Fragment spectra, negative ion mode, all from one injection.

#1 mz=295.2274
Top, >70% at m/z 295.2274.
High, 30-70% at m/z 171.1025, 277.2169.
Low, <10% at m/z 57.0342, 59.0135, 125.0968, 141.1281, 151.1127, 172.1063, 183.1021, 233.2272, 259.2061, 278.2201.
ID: [M-H]- of FA 18:2;O, C18H32O3; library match, given at the level the spectrum supports. Belongs to fatty acid. CE 27.5.
Peak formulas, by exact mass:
  59.0135 C2H3O2-
  125.0968 C8H13O-
  151.1127 C10H15O-
  171.1025 C9H15O3-
  233.2272 C17H29- (CH2O3 lost)
  277.2169 C18H29O2- (H2O lost)
  295.2274 C18H31O3- (precursor)

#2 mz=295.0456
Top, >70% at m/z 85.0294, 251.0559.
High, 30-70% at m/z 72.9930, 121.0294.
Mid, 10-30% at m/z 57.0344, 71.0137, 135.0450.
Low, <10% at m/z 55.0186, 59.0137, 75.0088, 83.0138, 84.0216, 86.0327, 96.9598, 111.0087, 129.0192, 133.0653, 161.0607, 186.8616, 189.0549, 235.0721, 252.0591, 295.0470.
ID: Likely formula C13H12O8 ([M-H]-, ion C13H11O8-). CE 27.5.
Peak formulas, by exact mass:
  57.0344 C3H5O-
  59.0137 C2H3O2-
  71.0137 C3H3O2-
  72.9930 C2HO3-
  75.0088 C2H3O3-
  85.0294 C4H5O2-
  111.0087 C5H3O3-
  121.0294 C7H5O2-
  129.0192 C5H5O4-
  135.0450 C8H7O2-
  251.0559 C12H11O6- (CO2 lost)
  295.0470 C13H11O8- (precursor)

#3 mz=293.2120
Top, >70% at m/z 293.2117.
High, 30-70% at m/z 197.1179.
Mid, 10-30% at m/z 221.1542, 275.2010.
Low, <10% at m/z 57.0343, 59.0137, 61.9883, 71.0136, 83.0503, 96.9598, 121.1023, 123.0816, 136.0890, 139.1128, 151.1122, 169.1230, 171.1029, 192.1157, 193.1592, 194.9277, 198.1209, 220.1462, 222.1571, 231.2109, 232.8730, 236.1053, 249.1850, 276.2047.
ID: Ion formula C18H29O3-; adduct and structure open. Likely class: Fatty Acyls. CE 27.5.
Peak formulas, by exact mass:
  59.0137 C2H3O2-
  71.0136 C3H3O2-
  123.0816 C8H11O-
  151.1122 C10H15O-
  169.1230 C10H17O2-
  171.1029 C9H15O3-
  193.1592 C13H21O-
  197.1179 C11H17O3- (C7H12 lost)
  221.1542 C14H21O2- (C4H8O lost)
  275.2010 C18H27O2- (H2O lost)
  293.2117 C18H29O3- (precursor)

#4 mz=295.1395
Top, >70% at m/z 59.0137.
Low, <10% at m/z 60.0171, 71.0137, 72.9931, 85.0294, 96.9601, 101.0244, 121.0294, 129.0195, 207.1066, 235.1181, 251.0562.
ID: Ion formula C12H23O8-; adduct and structure open. CE 27.5.
Peak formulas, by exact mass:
  59.0137 C2H3O2-
  85.0294 C4H5O2-
  235.1181 C10H19O6- (C2H4O2 lost)

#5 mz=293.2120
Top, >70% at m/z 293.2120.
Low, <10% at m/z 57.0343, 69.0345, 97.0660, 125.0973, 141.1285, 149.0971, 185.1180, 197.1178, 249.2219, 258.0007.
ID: C18H30O3, [M-H]-: FA 18:3;O or an isomer (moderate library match). (fatty acid). CE 27.5.
Peak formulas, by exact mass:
  125.0973 C8H13O-
  141.1285 C9H17O-
  149.0971 C10H13O-
  185.1180 C10H17O3-
  197.1178 C11H17O3- (C7H12 lost)
  249.2219 C17H29O- (CO2 lost)
  293.2120 C18H29O3- (precursor)

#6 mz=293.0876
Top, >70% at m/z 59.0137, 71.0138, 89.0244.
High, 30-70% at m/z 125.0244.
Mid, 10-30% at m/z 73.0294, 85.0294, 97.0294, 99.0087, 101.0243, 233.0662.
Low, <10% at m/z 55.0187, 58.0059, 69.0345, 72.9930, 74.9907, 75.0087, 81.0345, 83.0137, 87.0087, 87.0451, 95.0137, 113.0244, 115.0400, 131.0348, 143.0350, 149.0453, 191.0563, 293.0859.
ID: Ion formula C11H17O9-; adduct and structure open. Likely class: Organooxygen compounds. CE 27.5.
Peak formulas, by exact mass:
  59.0137 C2H3O2-
  69.0345 C4H5O-
  71.0138 C3H3O2-
  72.9930 C2HO3-
  73.0294 C3H5O2-
  81.0345 C5H5O-
  83.0137 C4H3O2-
  85.0294 C4H5O2-
  87.0087 C3H3O3-
  89.0244 C3H5O3-
  97.0294 C5H5O2-
  99.0087 C4H3O3-
  101.0243 C4H5O3-
  113.0244 C5H5O3-
  115.0400 C5H7O3-
  125.0244 C6H5O3-
  131.0348 C5H7O4-
  149.0453 C5H9O5-
  191.0563 C7H11O6-
  233.0662 C9H13O7- (C2H4O2 lost)
  293.0859 C11H17O9- (precursor)

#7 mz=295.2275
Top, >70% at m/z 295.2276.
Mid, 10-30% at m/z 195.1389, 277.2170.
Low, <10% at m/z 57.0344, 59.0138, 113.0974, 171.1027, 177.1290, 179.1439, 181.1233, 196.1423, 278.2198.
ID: Ion formula C18H31O3-; adduct and structure open. Likely class: Fatty Acyls. CE 27.5.
Peak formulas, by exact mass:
  57.0344 C3H5O-
  59.0138 C2H3O2-
  113.0974 C7H13O-
  171.1027 C9H15O3-
  179.1439 C12H19O-
  195.1389 C12H19O2-
  277.2170 C18H29O2- (H2O lost)
  295.2276 C18H31O3- (precursor)

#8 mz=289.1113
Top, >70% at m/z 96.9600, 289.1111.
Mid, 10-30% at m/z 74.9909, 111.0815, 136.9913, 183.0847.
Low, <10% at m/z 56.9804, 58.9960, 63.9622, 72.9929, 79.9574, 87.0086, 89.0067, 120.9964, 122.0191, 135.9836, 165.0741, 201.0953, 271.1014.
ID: Likely formula C13H22O5S ([M-H]-, ion C13H21O5S-). CE 27.5.
Peak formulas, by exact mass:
  58.9960 C2H3S-
  72.9929 C2HO3-
  74.9909 C2H3OS-
  87.0086 C3H3O3-
  96.9600 HO4S-
  111.0815 C7H11O-
  136.9913 C3H5O4S-
  183.0847 C10H15OS-
  201.0953 C10H17O2S- (C3H4O3 lost)
  271.1014 C13H19O4S- (H2O lost)
  289.1111 C13H21O5S- (precursor)

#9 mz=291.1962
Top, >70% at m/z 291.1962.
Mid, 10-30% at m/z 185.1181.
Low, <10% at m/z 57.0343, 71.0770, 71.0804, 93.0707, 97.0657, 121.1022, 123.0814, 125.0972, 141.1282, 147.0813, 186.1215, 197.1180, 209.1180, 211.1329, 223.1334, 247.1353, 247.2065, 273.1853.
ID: Ion formula C18H27O3-; adduct and structure open. Likely class: Fatty Acyls. CE 27.5.
Peak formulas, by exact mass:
  57.0343 C3H5O-
  93.0707 C7H9-
  97.0657 C6H9O-
  121.1022 C9H13-
  123.0814 C8H11O-
  125.0972 C8H13O-
  141.1282 C9H17O-
  147.0813 C10H11O-
  185.1181 C10H17O3-
  197.1180 C11H17O3- (C7H10 lost)
  209.1180 C12H17O3- (C6H10 lost)
  223.1334 C13H19O3- (C5H8 lost)
  247.1353 C15H19O3- (C3H8 lost)
  247.2065 C17H27O- (CO2 lost)
  273.1853 C18H25O2- (H2O lost)
  291.1962 C18H27O3- (precursor)

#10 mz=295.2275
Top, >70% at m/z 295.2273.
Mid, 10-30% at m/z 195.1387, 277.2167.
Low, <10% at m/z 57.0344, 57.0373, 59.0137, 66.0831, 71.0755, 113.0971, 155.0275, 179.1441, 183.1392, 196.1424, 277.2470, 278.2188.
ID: Ion formula C18H31O3-; adduct and structure open. Likely class: Fatty Acyls. CE 27.5.
Peak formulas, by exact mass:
  57.0344 C3H5O-
  59.0137 C2H3O2-
  113.0971 C7H13O-
  179.1441 C12H19O-
  183.1392 C11H19O2-
  195.1387 C12H19O2-
  277.2167 C18H29O2- (H2O lost)
  295.2273 C18H31O3- (precursor)

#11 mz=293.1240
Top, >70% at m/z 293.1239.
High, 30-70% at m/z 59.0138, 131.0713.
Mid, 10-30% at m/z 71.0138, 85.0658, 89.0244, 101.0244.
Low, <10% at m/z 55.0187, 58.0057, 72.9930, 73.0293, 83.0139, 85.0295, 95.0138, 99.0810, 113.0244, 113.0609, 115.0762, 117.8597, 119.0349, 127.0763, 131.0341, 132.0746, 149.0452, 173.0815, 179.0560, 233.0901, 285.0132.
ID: Likely formula C12H22O8 ([M-H]-, ion C12H21O8-). CE 27.5.
Peak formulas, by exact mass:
  59.0138 C2H3O2-
  71.0138 C3H3O2-
  85.0295 C4H5O2-
  85.0658 C5H9O-
  89.0244 C3H5O3-
  101.0244 C4H5O3-
  113.0244 C5H5O3-
  113.0609 C6H9O2-
  119.0349 C4H7O4-
  127.0763 C7H11O2-
  131.0713 C6H11O3-
  173.0815 C8H13O4-
  293.1239 C12H21O8- (precursor)

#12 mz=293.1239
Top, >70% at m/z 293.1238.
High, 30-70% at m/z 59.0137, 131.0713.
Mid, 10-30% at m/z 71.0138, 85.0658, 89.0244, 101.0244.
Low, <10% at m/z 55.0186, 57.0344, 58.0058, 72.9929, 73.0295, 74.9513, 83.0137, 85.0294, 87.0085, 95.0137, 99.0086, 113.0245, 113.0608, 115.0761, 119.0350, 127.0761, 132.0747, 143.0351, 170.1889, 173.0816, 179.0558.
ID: Likely formula C12H22O8 ([M-H]-, ion C12H21O8-). CE 27.5.
Peak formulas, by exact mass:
  59.0137 C2H3O2-
  71.0138 C3H3O2-
  85.0294 C4H5O2-
  85.0658 C5H9O-
  89.0244 C3H5O3-
  101.0244 C4H5O3-
  113.0245 C5H5O3-
  113.0608 C6H9O2-
  119.0350 C4H7O4-
  131.0713 C6H11O3-
  293.1238 C12H21O8- (precursor)

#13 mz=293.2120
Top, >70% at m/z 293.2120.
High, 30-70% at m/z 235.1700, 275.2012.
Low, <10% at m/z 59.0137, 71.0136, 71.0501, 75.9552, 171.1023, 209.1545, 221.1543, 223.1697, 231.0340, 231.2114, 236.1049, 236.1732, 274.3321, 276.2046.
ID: Ion formula C18H29O3-; adduct and structure open. Likely class: Fatty Acyls. CE 27.5.
Peak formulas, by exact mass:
  59.0137 C2H3O2-
  71.0501 C4H7O-
  209.1545 C13H21O2- (C5H8O lost)
  221.1543 C14H21O2- (C4H8O lost)
  223.1697 C14H23O2- (C4H6O lost)
  231.2114 C17H27- (CH2O3 lost)
  235.1700 C15H23O2- (C3H6O lost)
  275.2012 C18H27O2- (H2O lost)
  293.2120 C18H29O3- (precursor)

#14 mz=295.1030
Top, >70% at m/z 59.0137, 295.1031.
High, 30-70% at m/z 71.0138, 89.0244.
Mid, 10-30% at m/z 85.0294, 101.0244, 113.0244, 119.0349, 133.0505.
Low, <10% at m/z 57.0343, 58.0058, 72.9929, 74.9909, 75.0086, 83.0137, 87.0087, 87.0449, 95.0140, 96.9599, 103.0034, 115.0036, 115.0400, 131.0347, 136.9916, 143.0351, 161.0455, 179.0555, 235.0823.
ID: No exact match. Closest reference: Trehalose, OCC1OC(OC2OC(CO)C(O)C(O)C2O)C(O)C(O)C1O ([M-H]- 341.1089), shifted by -46.0055 (-CH2O2). So [M-H]- of C11H20O9. CE 27.5.
Peak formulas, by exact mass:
  57.0343 C3H5O-
  59.0137 C2H3O2-
  71.0138 C3H3O2-
  72.9929 C2HO3-
  83.0137 C4H3O2-
  85.0294 C4H5O2-
  87.0087 C3H3O3-
  89.0244 C3H5O3-
  95.0140 C5H3O2-
  101.0244 C4H5O3-
  113.0244 C5H5O3-
  115.0400 C5H7O3-
  119.0349 C4H7O4-
  131.0347 C5H7O4-
  133.0505 C5H9O4-
  143.0351 C6H7O4-
  161.0455 C6H9O5-
  179.0555 C6H11O6-
  295.1031 C11H19O9- (precursor)

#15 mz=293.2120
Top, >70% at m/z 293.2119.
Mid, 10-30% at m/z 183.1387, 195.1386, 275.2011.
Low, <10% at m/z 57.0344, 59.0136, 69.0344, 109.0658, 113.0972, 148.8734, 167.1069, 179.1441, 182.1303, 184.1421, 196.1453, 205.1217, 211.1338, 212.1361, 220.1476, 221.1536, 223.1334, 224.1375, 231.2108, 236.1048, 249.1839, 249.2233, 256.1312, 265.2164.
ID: [M-H]- of C18H30O3. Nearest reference: FA 18:3;O; the fit is partial. Belongs to fatty acid. CE 27.5.
Peak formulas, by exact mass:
  59.0136 C2H3O2-
  109.0658 C7H9O-
  113.0972 C7H13O-
  179.1441 C12H19O-
  183.1387 C11H19O2-
  195.1386 C12H19O2- (C6H10O lost)
  211.1338 C12H19O3- (C6H10 lost)
  223.1334 C13H19O3- (C5H10 lost)
  249.2233 C17H29O- (CO2 lost)
  275.2011 C18H27O2- (H2O lost)
  293.2119 C18H29O3- (precursor)

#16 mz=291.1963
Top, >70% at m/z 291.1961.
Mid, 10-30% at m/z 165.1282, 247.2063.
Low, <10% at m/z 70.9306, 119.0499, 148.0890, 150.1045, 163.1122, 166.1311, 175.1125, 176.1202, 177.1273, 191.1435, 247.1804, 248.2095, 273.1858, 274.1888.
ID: Ion formula C18H27O3-; adduct and structure open. Likely class: Fatty Acyls. CE 27.5.
Peak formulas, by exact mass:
  163.1122 C11H15O-
  165.1282 C11H17O-
  247.2063 C17H27O- (CO2 lost)
  273.1858 C18H25O2- (H2O lost)
  291.1961 C18H27O3- (precursor)

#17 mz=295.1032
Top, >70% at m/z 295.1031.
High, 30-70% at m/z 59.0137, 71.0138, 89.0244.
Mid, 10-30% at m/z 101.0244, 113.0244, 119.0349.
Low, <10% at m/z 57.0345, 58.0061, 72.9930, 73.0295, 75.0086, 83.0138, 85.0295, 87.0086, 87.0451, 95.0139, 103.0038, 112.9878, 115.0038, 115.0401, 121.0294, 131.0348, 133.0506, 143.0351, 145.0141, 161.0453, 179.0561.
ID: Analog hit: Trehalose | OCC1OC(OC2OC(CO)C(O)C(O)C2O)C(O)C(O)C1O | [M-H]- | delta -46.0055 | -CH2O2. Formula C11H20O9, [M-H]-. CE 27.5.
Peak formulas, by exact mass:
  57.0345 C3H5O-
  59.0137 C2H3O2-
  71.0138 C3H3O2-
  72.9930 C2HO3-
  73.0295 C3H5O2-
  83.0138 C4H3O2-
  85.0295 C4H5O2-
  87.0086 C3H3O3-
  89.0244 C3H5O3-
  95.0139 C5H3O2-
  101.0244 C4H5O3-
  113.0244 C5H5O3-
  115.0401 C5H7O3-
  119.0349 C4H7O4-
  131.0348 C5H7O4-
  133.0506 C5H9O4-
  143.0351 C6H7O4-
  161.0453 C6H9O5-
  179.0561 C6H11O6-
  295.1031 C11H19O9- (precursor)

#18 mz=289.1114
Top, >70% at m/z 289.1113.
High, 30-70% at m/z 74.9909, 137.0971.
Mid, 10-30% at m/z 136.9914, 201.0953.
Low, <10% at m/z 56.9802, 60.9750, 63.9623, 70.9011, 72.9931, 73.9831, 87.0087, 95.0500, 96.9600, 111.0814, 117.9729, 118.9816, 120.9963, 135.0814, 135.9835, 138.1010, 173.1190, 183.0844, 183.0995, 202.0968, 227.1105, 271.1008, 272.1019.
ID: Likely formula C13H22O5S ([M-H]-, ion C13H21O5S-). CE 27.5.
Peak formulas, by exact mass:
  72.9931 C2HO3-
  74.9909 C2H3OS-
  87.0087 C3H3O3-
  135.0814 C9H11O-
  136.9914 C3H5O4S-
  137.0971 C9H13O-
  183.0844 C10H15OS-
  201.0953 C10H17O2S- (C3H4O3 lost)
  271.1008 C13H19O4S- (H2O lost)
  289.1113 C13H21O5S- (precursor)

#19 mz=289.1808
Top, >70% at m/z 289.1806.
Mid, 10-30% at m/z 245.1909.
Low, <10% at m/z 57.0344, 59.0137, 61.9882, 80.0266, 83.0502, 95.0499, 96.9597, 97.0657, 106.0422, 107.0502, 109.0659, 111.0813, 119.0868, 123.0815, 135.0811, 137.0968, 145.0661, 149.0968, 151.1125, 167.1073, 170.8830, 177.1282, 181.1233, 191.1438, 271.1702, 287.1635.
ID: Likely formula C18H26O3 ([M-H]-, ion C18H25O3-). CE 27.5.
Peak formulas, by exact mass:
  57.0344 C3H5O-
  59.0137 C2H3O2-
  83.0502 C5H7O-
  95.0499 C6H7O-
  97.0657 C6H9O-
  107.0502 C7H7O-
  109.0659 C7H9O-
  111.0813 C7H11O-
  119.0868 C9H11-
  123.0815 C8H11O-
  135.0811 C9H11O-
  137.0968 C9H13O-
  145.0661 C10H9O-
  149.0968 C10H13O-
  151.1125 C10H15O-
  167.1073 C10H15O2-
  177.1282 C12H17O-
  181.1233 C11H17O2-
  191.1438 C13H19O- (C5H6O2 lost)
  245.1909 C17H25O- (CO2 lost)
  271.1702 C18H23O2- (H2O lost)
  289.1806 C18H25O3- (precursor)

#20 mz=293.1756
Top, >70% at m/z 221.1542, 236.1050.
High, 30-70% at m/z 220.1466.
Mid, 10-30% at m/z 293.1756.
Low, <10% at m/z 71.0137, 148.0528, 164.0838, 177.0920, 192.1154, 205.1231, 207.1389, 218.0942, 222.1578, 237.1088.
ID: Unassigned. CE 27.5.

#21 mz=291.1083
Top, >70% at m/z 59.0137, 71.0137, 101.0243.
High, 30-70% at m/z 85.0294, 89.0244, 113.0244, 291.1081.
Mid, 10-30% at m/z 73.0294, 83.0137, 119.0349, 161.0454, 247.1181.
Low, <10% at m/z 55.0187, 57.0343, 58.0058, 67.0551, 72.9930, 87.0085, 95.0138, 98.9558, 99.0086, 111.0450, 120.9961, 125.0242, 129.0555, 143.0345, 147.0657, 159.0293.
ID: Likely formula C12H20O8 ([M-H]-, ion C12H19O8-). Likely class: Fatty Acyls. CE 27.5.
Peak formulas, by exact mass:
  55.0187 C3H3O-
  57.0343 C3H5O-
  59.0137 C2H3O2-
  67.0551 C5H7-
  71.0137 C3H3O2-
  72.9930 C2HO3-
  73.0294 C3H5O2-
  83.0137 C4H3O2-
  85.0294 C4H5O2-
  87.0085 C3H3O3-
  89.0244 C3H5O3-
  95.0138 C5H3O2-
  99.0086 C4H3O3-
  101.0243 C4H5O3-
  111.0450 C6H7O2-
  113.0244 C5H5O3-
  119.0349 C4H7O4-
  129.0555 C6H9O3-
  159.0293 C6H7O5-
  161.0454 C6H9O5-
  247.1181 C11H19O6- (CO2 lost)
  291.1081 C12H19O8- (precursor)
Structure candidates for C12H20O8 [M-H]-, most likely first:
  6% CC(=CCCOC1OC(CO)C(O)C(O)C1O)C(=O)O
  4% O=C(O)CC=CCCOC1OC(CO)C(O)C(O)C1O (in silico)
  90% not listed

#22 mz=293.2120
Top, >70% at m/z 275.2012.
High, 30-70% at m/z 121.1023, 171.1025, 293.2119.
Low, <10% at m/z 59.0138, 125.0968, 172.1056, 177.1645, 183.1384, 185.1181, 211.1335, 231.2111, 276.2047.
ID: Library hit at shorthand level: FA 18:3;O | C18H30O3 | [M-H]-. The places of the oxygens and of any double bond are not determined. Class: fatty acid. CE 27.5.
Peak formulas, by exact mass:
  59.0138 C2H3O2-
  121.1023 C9H13-
  171.1025 C9H15O3-
  185.1181 C10H17O3-
  275.2012 C18H27O2- (H2O lost)
  293.2119 C18H29O3- (precursor)

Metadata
Source given for the study: Salix chienii
Mass spectrometer: Q Exactive
Study: Reference metabolome of Salix chienii, several tissues, redundant spectra removed
